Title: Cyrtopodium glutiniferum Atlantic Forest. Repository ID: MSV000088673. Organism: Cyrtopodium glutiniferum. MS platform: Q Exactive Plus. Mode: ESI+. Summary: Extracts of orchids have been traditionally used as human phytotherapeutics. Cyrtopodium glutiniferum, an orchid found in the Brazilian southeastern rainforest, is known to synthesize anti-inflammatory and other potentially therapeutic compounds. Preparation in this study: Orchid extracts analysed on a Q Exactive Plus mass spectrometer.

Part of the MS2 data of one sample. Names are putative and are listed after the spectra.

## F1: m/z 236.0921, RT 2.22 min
m/z 70.066:13% [C4H8N+]; 80.050:9% [C5H6N+]; 81.034:9% [C5H5O+]; 84.045:12% [C4H6NO+]; 85.029:13% [C4H5O2+]; 108.045:100% [C6H6NO+]; 126.055:12% [C6H8NO2+]; 130.051:47% [C5H8NO3+]; 134.061:9% [C8H8NO+]; 134.097:30% [C9H12N+]; 144.081:17% [C10H10N+ (loss of C2H4O4)]; 146.061:16% [C9H8NO+ (loss of C3H6O3)]; 148.076:9% [C9H10NO+ (loss of C3H4O3)]; 159.066:13% [C7H11O4+ (loss of C5H3N)]; 160.076:11% [C10H10NO+ (loss of C2H4O3)]; 164.071:9% [C9H10NO2+ (loss of C3H4O2)]; 172.076:38% [C11H10NO+ (loss of CH2O2 + H2O)]; 178.087:11% [C10H12NO2+ (loss of C2H2O2)]; 190.087:30% [C11H12NO2+ (loss of CH2O2)]; 192.066:15% [C10H10NO3+ (loss of C2H4O)]; 194.082:12% [C10H12NO3+ (loss of C2H2O)]; 200.071:11% [C12H10NO2+ (loss of 2 H2O)]; 208.098:8% [C11H14NO3+ (loss of CO)]; 218.082:26% [C12H12NO3+ (loss of H2O)]; 219.081:8%; 219.112:12%; 220.061:11% [C11H10NO4+ (loss of CH4)]; 236.092:52% [precursor]
## F2: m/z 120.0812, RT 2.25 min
m/z 53.039:1%; 91.055:4% [C7H7+ (loss of CH3N)]; 93.071:11% [C7H9+ (loss of HCN)]; 94.074:1%; 95.050:1%; 103.055:32% [C8H7+ (loss of NH3)]; 104.058:4%; 118.066:1%; 120.081:100% [precursor]
## F3: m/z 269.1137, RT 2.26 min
m/z 70.066:2%; 85.029:6% [C4H5O2+]; 97.029:2%; 107.050:6% [C7H7O+]; 108.045:8% [C6H6NO+]; 110.072:5%; 111.045:3%; 121.065:17% [C8H9O+]; 122.061:4% [C7H8NO+]; 124.076:5% [C7H10NO+]; 126.055:3%; 134.061:37% [C8H8NO+]; 135.064:4%; 137.060:6% [C8H9O2+]; 140.071:10% [C7H10NO2+]; 151.087:8% [C8H11N2O+]; 152.071:100% [C8H10NO2+]; 153.075:10%; 163.061:3%; 164.108:3%; 169.098:3%; 204.067:3%; 224.091:3%; 234.077:3%; 251.104:10% [C12H15N2O4+ (loss of H2O)]; 252.085:9%; 252.125:8%; 269.114:65% [precursor]
## F4: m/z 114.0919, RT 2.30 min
m/z 55.019:2% [C3H3O+ (loss of C3H9N)]; 55.055:1% [C4H7+ (loss of C2H5NO)]; 59.050:1% [C3H7O+ (loss of C3H5N)]; 67.055:1% [C5H7+ (loss of CH5NO)]; 68.050:5% [C4H6N+ (loss of C2H6O)]; 69.034:3% [C4H5O+ (loss of C2H7N)]; 69.071:6% [C5H9+ (loss of CH3NO)]; 70.066:3% [C4H8N+ (loss of C2H4O)]; 72.045:1% [C3H6NO+ (loss of C3H6)]; 72.082:1% [C4H10N+ (loss of C2H2O)]; 79.055:7% [C6H7+ (loss of H2O + NH3)]; 85.029:1%; 86.061:4% [C4H8NO+ (loss of C2H4)]; 86.097:1% [C5H12N+ (loss of CO)]; 87.045:1%; 96.045:2%; 96.082:5% [C6H10N+ (loss of H2O)]; 97.029:2%; 97.066:2% [C6H9O+ (loss of NH3)]; 114.092:100% [precursor]
## F5: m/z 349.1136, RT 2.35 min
m/z 69.034:36% [C4H5O+]; 81.034:41% [C5H5O+]; 83.013:4% [C4H3O2+]; 84.081:6%; 85.029:100% [C4H5O2+]; 97.029:35% [C5H5O2+]; 99.044:15% [C5H7O2+]; 107.050:11% [C7H7O+]; 109.029:24% [C6H5O2+]; 110.071:6%; 112.051:16%; 123.044:5% [C7H7O2+]; 126.092:4%; 127.040:64% [C6H7O3+]; 137.060:5% [C8H9O2+]; 143.032:7%; 145.050:14% [C6H9O4+]; 167.071:5% [C9H11O3+]; 173.044:17%; 187.061:93% [C8H11O5+]; 188.066:12%; 188.107:86%; 230.079:13%; 247.054:4%; 273.123:5%; 331.099:10%; 332.104:8%; 349.109:16%
## F6: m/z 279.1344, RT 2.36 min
m/z 57.071:4%; 70.066:100% [C4H8N+]; 71.069:5%; 107.050:2%; 136.076:1%; 149.024:29% [C8H5O3+]; 150.027:3%; 157.098:1%; 261.087:2%; 279.136:26% [precursor]
## F7: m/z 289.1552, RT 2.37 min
m/z 56.050:4% [C3H6N+]; 58.066:7% [C3H8N+]; 70.066:7% [C4H8N+]; 72.081:4% [C4H10N+]; 84.045:4% [C4H6NO+]; 84.082:14% [C5H10N+]; 86.097:6% [C5H12N+]; 100.076:13% [C5H10NO+]; 107.050:14% [C7H7O+]; 109.028:4% [C6H5O2+]; 111.045:4% [C6H7O2+]; 112.100:7%; 125.108:7% [C7H13N2+]; 126.055:5% [C6H8NO2+]; 127.039:16% [C6H7O3+]; 132.012:7%; 161.060:11% [C10H9O2+]; 179.118:4% [C10H15N2O+]; 184.098:11% [C9H14NO3+]; 187.145:7%; 189.055:5% [C11H9O3+]; 190.086:6% [C11H12NO2+ (loss of C5H9NO)]; 218.081:4%; 232.097:4% [C13H14NO3+ (loss of C3H7N)]; 246.113:8% [C14H16NO3+ (loss of C2H5N)]; 272.130:4% [C16H18NO3+ (loss of NH3)]; 273.117:4%; 289.155:100% [precursor]
## F8: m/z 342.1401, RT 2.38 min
m/z 61.029:6% [C2H5O2+]; 69.034:19% [C4H5O+]; 70.066:79%; 72.081:6%; 81.045:36%; 84.081:6%; 85.029:93% [C4H5O2+]; 86.097:16%; 87.044:13% [C4H7O2+]; 91.039:6% [C3H7O3+]; 97.029:20% [C5H5O2+]; 99.081:10% [C6H11O+]; 107.050:22% [C7H7O+]; 110.072:15%; 121.065:22% [C8H9O+]; 127.040:42% [C6H7O3+]; 137.059:14% [C8H9O2+]; 145.050:52% [C6H9O4+]; 150.092:6% [C9H12NO+]; 163.061:100% [C6H11O5+]; 178.051:18% [C9H8NO3+]; 180.063:10%; 230.114:33%; 283.084:45%; 295.165:12%; 306.120:9% [C12H20NO8+ (loss of 2 H2O)]; 324.107:12%; 324.142:13%

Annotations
F1 (236.0921): Ion formula C12H14NO4+; adduct and structure open.
F2 (120.0812): Ion formula C8H10N+; adduct and structure open.
F3 (269.1137): C12H17N2O5+; most likely C12H16N2O5 as [M+H]+. No structure assigned.
Ranked candidates for C12H16N2O5 [M+H]+: Cc1ncc(CO)c(CNC(=O)CCC(=O)O)c1O (in silico), p=0.12 | something else, p=0.88
F4 (114.0919): Ion formula C6H12NO+; adduct and structure open.
F5 (349.1136): Ion formula C14H21O10+; adduct and structure open.
F6 (279.1344): C14H19N2O4+; most likely C14H18N2O4 as [M+H]+. No structure assigned. Class: Carboxylic acids and derivatives.
Ranked candidates for C14H18N2O4 [M+H]+: prolyltyrosine, O=C(O)C(Cc1ccc(O)cc1)NC(=O)C1CCCN1, p=0.49 | O=CN(C1CCCN1)C(Cc1ccc(O)cc1)C(=O)O, p=0.03 | something else, p=0.48
F7 (289.1552): Best ion formula, uncertain: C16H21N2O3+.
F8 (342.1401): Ion formula C12H24NO10+; adduct and structure open.
